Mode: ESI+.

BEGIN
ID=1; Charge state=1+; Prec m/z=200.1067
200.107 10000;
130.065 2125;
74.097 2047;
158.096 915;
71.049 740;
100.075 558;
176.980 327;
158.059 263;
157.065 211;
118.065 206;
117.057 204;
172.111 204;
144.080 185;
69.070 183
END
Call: Ion formula C13H14NO+; adduct and structure open. Likely class: Indoles and derivatives. Confidence 0.99. Retention time: 3.8 min.
Peak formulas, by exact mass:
- 200.107: precursor
- 172.111: C12H14N+ (CO lost)
- 158.096: C11H12N+ (C2H2O lost)
- 158.059: C10H8NO+ (C3H6 lost)
- 157.065: C11H9O+ (C2H5N lost)
- 144.080: C10H10N+ (C3H4O lost)
- 130.065: C9H8N+ (C4H6O lost)
- 118.065: C8H8N+ (C5H6O lost)
- 100.075: C5H10NO+
- 71.049: C4H7O+
- 69.070: C5H9+

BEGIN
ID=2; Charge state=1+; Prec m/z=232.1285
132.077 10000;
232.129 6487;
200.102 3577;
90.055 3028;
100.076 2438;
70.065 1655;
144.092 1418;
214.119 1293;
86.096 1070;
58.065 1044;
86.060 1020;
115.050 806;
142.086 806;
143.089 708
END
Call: C9H18N3O4+; most likely C9H17N3O4 as [M+H]+. No structure assigned. Confidence 0.81. Retention time: 0.4 min.
Peak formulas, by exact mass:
- 232.129: precursor
- 214.119: C9H16N3O3+ (H2O lost)
- 200.102: C8H14N3O3+ (CH4O lost)
- 142.086: C7H12NO2+ (C2H6N2O2 lost)
- 132.077: C4H10N3O2+
- 115.050: C4H7N2O2+
- 100.076: C5H10NO+
- 90.055: C3H8NO2+
- 86.096: C5H12N+
- 86.060: C4H8NO+
- 70.065: C4H8N+
- 58.065: C3H8N+

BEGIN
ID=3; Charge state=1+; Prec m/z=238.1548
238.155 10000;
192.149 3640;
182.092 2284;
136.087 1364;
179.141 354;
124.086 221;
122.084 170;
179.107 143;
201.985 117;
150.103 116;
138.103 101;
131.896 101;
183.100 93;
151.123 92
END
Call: C12H20N3O2+; most likely C12H19N3O2 as [M+H]+. No structure assigned. Confidence 0.85. Retention time: 3.0 min.
Structure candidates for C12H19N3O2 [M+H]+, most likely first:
- 17% Cc1cc(C)nc(N(CC(=O)O)CC(C)C)n1
- 3% Cc1ncc(N(CC(=O)O)CC(C)C)nc1C
- 80% none of these
Peak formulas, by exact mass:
- 238.155: precursor
- 192.149: C11H18N3+ (CH2O2 lost)
- 182.092: C8H12N3O2+ (C4H8 lost)
- 136.087: C7H10N3+
- 124.086: C6H10N3+

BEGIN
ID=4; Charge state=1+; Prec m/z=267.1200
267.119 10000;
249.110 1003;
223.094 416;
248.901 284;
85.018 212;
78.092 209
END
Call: Ion formula C12H20NaO5+; adduct and structure open. Confidence 0.91. Retention time: 1.4 min.
Peak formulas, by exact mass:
- 267.119: precursor
- 249.110: C12H18NaO4+ (H2O lost)
- 223.094: C10H16NaO4+ (C2H4O lost)

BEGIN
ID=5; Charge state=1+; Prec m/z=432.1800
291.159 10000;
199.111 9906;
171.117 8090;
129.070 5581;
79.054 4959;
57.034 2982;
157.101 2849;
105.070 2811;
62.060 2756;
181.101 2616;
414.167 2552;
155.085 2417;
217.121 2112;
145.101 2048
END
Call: The ion is best explained as C26H26NO5+. Retention time: 3.7 min.
Peak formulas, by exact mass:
- 217.121: C14H17O2+
- 199.111: C14H15O+
- 181.101: C14H13+
- 171.117: C13H15+
- 157.101: C12H13+
- 155.085: C12H11+
- 145.101: C11H13+
- 129.070: C10H9+
- 105.070: C8H9+
- 79.054: C6H7+
- 62.060: C2H8NO+
- 57.034: C3H5O+

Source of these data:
Organism or sample type: Mus musculus
MS platform: Q Exactive
Preparation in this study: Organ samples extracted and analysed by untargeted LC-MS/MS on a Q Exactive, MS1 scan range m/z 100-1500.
This injection: sex: female
Study: ABX 3D Mouse Plates 22-28
